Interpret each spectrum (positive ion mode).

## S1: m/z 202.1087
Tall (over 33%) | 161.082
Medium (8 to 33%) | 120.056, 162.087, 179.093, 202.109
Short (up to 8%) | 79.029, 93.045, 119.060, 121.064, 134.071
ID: Ion formula C10H12N5+; adduct and structure open. RT 9.9 min.
Peak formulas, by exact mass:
- 93.045 = C5H5N2+
- 120.056 = C6H6N3+
- 134.071 = C7H8N3+
- 161.082 = C8H9N4+
- 202.109 = precursor

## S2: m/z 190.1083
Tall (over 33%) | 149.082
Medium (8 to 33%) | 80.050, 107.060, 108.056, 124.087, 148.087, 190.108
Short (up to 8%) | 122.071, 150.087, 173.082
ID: Ion formula C9H12N5+; adduct and structure open. RT 9.9 min.
Peak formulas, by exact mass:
- 80.050 = C5H6N+
- 107.060 = C6H7N2+
- 108.056 = C5H6N3+
- 124.087 = C6H10N3+
- 148.087 = C8H10N3+
- 149.082 = C7H9N4+
- 190.108 = precursor

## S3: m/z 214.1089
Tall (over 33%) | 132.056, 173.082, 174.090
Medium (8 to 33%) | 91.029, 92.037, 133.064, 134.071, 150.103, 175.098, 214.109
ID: Ion formula C11H12N5+; adduct and structure open. RT 9.9 min.
Peak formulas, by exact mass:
- 91.029 = C5H3N2+
- 132.056 = C7H6N3+
- 134.071 = C7H8N3+
- 173.082 = C9H9N4+
- 175.098 = C9H11N4+
- 214.109 = precursor

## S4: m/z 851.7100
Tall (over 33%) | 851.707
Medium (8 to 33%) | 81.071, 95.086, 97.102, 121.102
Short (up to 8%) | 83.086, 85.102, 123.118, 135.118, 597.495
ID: Tentative composition C53H96NaO6+. RT 9.9 min.
Peak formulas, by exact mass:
- 81.071 = C6H9+
- 83.086 = C6H11+
- 85.102 = C6H13+
- 95.086 = C7H11+
- 97.102 = C7H13+
- 121.102 = C9H13+
- 123.118 = C9H15+
- 135.118 = C10H15+
- 851.707 = precursor

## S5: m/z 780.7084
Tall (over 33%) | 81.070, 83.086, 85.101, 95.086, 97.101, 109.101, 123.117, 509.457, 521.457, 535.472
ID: Lipid: TG 45:1 (C48H90O6, [M+NH4]+). RT 9.9 min.
Peak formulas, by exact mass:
- 81.070 = C6H9+
- 83.086 = C6H11+
- 85.101 = C6H13+
- 95.086 = C7H11+
- 97.101 = C7H13+
- 109.101 = C8H13+
- 123.117 = C9H15+
- 509.457 = C32H61O4+
- 521.457 = C33H61O4+
- 535.472 = C34H63O4+

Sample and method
Acquired on: Q Exactive
Study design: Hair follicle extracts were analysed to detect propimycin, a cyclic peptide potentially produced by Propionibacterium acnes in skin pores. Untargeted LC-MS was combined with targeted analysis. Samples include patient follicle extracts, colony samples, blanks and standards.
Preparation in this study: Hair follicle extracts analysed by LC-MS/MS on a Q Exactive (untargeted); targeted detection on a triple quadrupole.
Run type: standard
Dataset: hair follicles propimycin detection
Accession: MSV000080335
